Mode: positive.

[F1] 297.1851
strong (>30%): 145.101 [C11H13+ loss of C9H12O2] 297.185 [C20H25O2+ (precursor)]
medium (5-30%): 93.070 [C7H9+] 107.086 [C8H11+ loss of C12H14O2] 109.101 [C8H13+ loss of C12H12O2] 119.086 [C9H11+ loss of C11H14O2] 131.086 [C10H11+ loss of C10H14O2] 133.101 [C10H13+ loss of C10H12O2] 157.101 [C12H13+ loss of C8H12O2] 181.101 [C14H13+ loss of C6H12O2] 195.117 [C15H15+ loss of C5H10O2] 209.132 [C16H17+ loss of C4H8O2] 236.156 [C18H20+•] 237.164 [C18H21+ loss of C2H4O2] 251.180 [C19H23+ loss of CH2O2] 282.162 [C19H22O2+•]
weak (<5%): 81.071 [C6H9+] 95.086 [C7H11+] 105.070 [C8H9+ loss of C12H16O2] 129.070 [C10H9+ loss of C10H16O2] 159.117 [C12H15+ loss of C8H10O2] 169.102 [C13H13+ loss of C7H12O2] 227.105
ID: The ion is C20H25O2+. Likely class: Prenol lipids. Confidence 1.00. RT 183 s.

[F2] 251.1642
strong (>30%): 55.055 [C4H7+ loss of C11H16O3] 67.055 [C5H7+ loss of C10H16O3] 81.071 [C6H9+ loss of C9H14O3] 93.070 [C7H9+ loss of C8H14O3] 95.086 [C7H11+ loss of C8H12O3] 107.086 [C8H11+ loss of C7H12O3] 109.102 [C8H13+ loss of C7H10O3] 111.045 [C6H7O2+ loss of C9H16O] 121.102 123.081 [C8H11O+ loss of C7H12O2] 125.060 [C7H9O2+ loss of C8H14O] 135.080 [C9H11O+ loss of C6H12O2] 149.096 [C10H13O+ loss of C5H10O2] 177.164 [C13H21+ loss of C2H2O3] 187.149 [C14H19+ loss of CH2O2 + H2O] 205.159 [C14H21O+ loss of CH2O2] 223.169 [C14H23O2+ loss of CO] 251.163 [C15H23O3+ (precursor)]
medium (5-30%): 69.071 [C5H9+ loss of C10H14O3] 79.055 [C6H7+ loss of C9H16O3] 83.086 [C6H11+ loss of C9H12O3] 95.050 [C6H7O+ loss of C9H16O2] 97.102 [C7H13+ loss of C8H10O3] 105.070 [C8H9+ loss of C7H14O3] 111.081 [C7H11O+ loss of C8H12O2] 123.117 [C9H15+ loss of C6H8O3] 131.085 [C10H11+ loss of C5H12O3] 133.101 [C10H13+ loss of C5H10O3] 135.117 [C10H15+ loss of C5H8O3] 137.097 [C9H13O+ loss of C6H10O2] 145.101 [C11H13+ loss of C4H10O3] 149.132 [C11H17+ loss of C4H6O3] 153.091 [C9H13O2+ loss of C6H10O] 159.117 [C12H15+ loss of C3H8O3] 163.112 [C11H15O+ loss of C4H8O2] 233.153
ID: The ion is C15H23O3+. Confidence 1.00. RT 195 s.

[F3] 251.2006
strong (>30%): 67.055 [C5H7+ loss of C11H20O2] 81.071 [C6H9+ loss of C10H18O2] 95.086 [C7H11+ loss of C9H16O2] 109.102 [C8H13+ loss of C8H14O2] 251.201 [C16H27O2+ (precursor)]
medium (5-30%): 55.055 [C4H7+ loss of C12H20O2] 69.071 [C5H9+ loss of C11H18O2] 79.055 [C6H7+ loss of C10H20O2] 83.086 [C6H11+ loss of C10H16O2] 85.066 [C5H9O+ loss of C11H18O] 91.055 [C7H7+ loss of C9H20O2] 93.070 [C7H9+ loss of C9H18O2] 97.102 [C7H13+ loss of C9H14O2] 105.071 [C8H9+ loss of C8H18O2] 107.086 [C8H11+ loss of C8H16O2] 121.101 123.081 [C8H11O+ loss of C8H16O] 123.117 [C9H15+ loss of C7H12O2] 125.096 [C8H13O+ loss of C8H14O] 133.101 [C10H13+ loss of C6H14O2] 135.117 [C10H15+ loss of C6H12O2] 137.096 [C9H13O+ loss of C7H14O] 145.102 159.117 173.133 [C13H17+ loss of C3H10O2] 215.180 [C16H23+ loss of 2 H2O] 233.190 [C16H25O+ loss of H2O]
weak (<5%): 83.050 [C5H7O+ loss of C11H20O] 122.945 137.132 147.116 149.096 [C10H13O+ loss of C6H14O] 149.132 [C11H17+ loss of C5H10O2] 229.982
ID: The ion is C16H27O2+. Likely class: Fatty Acyls. Confidence 1.00. RT 184 s.

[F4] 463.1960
strong (>30%): 166.062 [C9H10O3+•] 181.086 [C10H13O3+] 195.065 [C10H11O4+] 247.096 [C14H15O4+] 445.185 [C24H29O8+ loss of H2O]
medium (5-30%): 139.075 [C8H11O2+] 188.083 [C12H12O2+•] 202.099 [C13H14O2+•] 204.078 [C12H12O3+•] 209.081 [C11H13O4+] 216.079 219.101 220.073 231.102 [C14H15O3+] 232.073 [C13H12O4+•] 233.116 235.097 [C13H15O4+] 249.112 259.097 [C15H15O4+] 265.107 277.107 [C15H17O5+ loss of C9H14O4] 381.133 [C22H21O6+ loss of C2H10O3] 384.158 [C22H24O6+•] 396.156 415.174 427.175 [C24H27O7+ loss of 2 H2O]
weak (<5%): 152.047 167.070 [C9H11O3+] 189.091 [C12H13O2+] 191.106 205.086 [C12H13O3+] 228.078 399.181 [C23H27O6+ loss of CH2O2 + H2O]
ID: Likely formula C24H30O9 ([M+H]+, ion C24H31O9+). Likely class: Furanoid lignans. Confidence 0.97. RT 177 s.
Structure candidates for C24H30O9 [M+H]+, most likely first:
COc1cc(C(=O)C2COC(c3cc(OC)c(OC)c(OC)c3)C2CO)cc(OC)c1OC (0.24)
COc1cc(C(=O)C2COCC2C(O)c2cc(OC)c(OC)c(OC)c2)cc(OC)c1OC (0.04)
COc1cc(C2OCC3C2COC3(O)c2cc(OC)c(OC)c(OC)c2)cc(OC)c1OC (in silico) (0.04)
not listed (0.68)

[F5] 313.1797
strong (>30%): 159.081 [C11H11O+ loss of C9H14O2] 185.096 [C13H13O+ loss of C7H12O2] 313.180 [C20H25O3+ (precursor)]
medium (5-30%): 157.101 [C12H13+ loss of C8H12O3] 211.112 [C15H15O+ loss of C5H10O2] 252.151 [C18H20O+•] 267.175 [C19H23O+ loss of CH2O2]
weak (<5%): 131.086 [C10H11+ loss of C10H14O3] 145.065 [C10H9O+ loss of C10H16O2] 169.101 [C13H13+ loss of C7H12O3] 197.096 [C14H13O+ loss of C6H12O2]
ID: The ion is C20H25O3+. Likely class: Prenol lipids. Confidence 1.00. RT 184 s.

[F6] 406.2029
strong (>30%): 212.118 [C13H14N3+ loss of C13H10N2] 406.202 [C26H24N5+ (precursor)]
medium (5-30%): 94.066 [C6H8N+] 119.061 [C7H7N2+] 195.091 [C13H11N2+] 313.144
ID: The ion is C26H24N5+. Likely class: Benzene and substituted derivatives. Confidence 0.98. RT 198 s.

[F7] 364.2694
strong (>30%): 67.055 [C5H7+] 83.087 [C6H11+] 97.102 [C7H13+] 109.102 [C8H13+] 125.096 [C8H13O+] 173.117 [C9H17O3+ loss of C9H21NO3] 189.112 [C9H17O4+ loss of C9H21NO2] 277.216 295.228
medium (5-30%): 55.055 [C4H7+] 69.071 [C5H9+] 79.055 [C6H7+] 81.034 [C5H5O+] 81.071 [C6H9+] 91.055 [C7H7+] 93.070 [C7H9+] 95.086 [C7H11+] 105.071 [C8H9+] 107.086 [C8H11+] 119.086 [C9H11+] 121.101 147.117 [C11H15+] 155.106 [C9H15O2+] 171.102 [C9H15O3+ loss of C9H23NO3] 185.118 [C10H17O3+ loss of C8H21NO3] 193.122 [C12H17O2+ loss of C6H21NO4] 259.207 293.210
weak (<5%): 69.034 [C4H5O+] 95.050 [C6H7O+] 133.102 [C10H13+] 135.080 [C9H11O+] 149.097 [C10H13O+]
ID: Likely formula C18H34O6 ([M+NH4]+, ion C18H38NO6+). Confidence 0.95. RT 189 s.

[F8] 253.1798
strong (>30%): 109.102 [C8H13+ loss of C7H12O3] 135.117 [C10H15+ loss of C5H10O3] 193.159 [C13H21O+ loss of C2H4O2]
medium (5-30%): 55.055 [C4H7+ loss of C11H18O3] 67.055 [C5H7+ loss of C10H18O3] 69.071 [C5H9+ loss of C10H16O3] 81.071 [C6H9+ loss of C9H16O3] 83.050 [C5H7O+ loss of C10H18O2] 95.086 [C7H11+ loss of C8H14O3] 107.086 [C8H11+ loss of C7H14O3] 109.065 [C7H9O+ loss of C8H16O2] 119.086 [C9H11+ loss of C6H14O3] 121.101 123.081 [C8H11O+ loss of C7H14O2] 123.117 [C9H15+ loss of C6H10O3] 133.102 [C10H13+ loss of C5H12O3] 137.096 [C9H13O+ loss of C6H12O2] 151.148 [C11H19+ loss of C4H6O3] 175.148
weak (<5%): 61.029 [C2H5O2+ loss of C13H20O] 151.112 [C10H15O+ loss of C5H10O2]
ID: Likely formula C15H24O3 ([M+H]+, ion C15H25O3+). Confidence 0.83. RT 203 s.

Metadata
Species: Bruguiera cylindrica
Instrument: Q Exactive
Study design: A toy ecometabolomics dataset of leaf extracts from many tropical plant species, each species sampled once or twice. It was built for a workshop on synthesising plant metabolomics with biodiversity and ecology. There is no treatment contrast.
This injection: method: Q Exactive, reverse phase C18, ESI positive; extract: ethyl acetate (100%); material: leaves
Project: sdiv ecometabolomics toydataset
Keywords: ecometabolomics
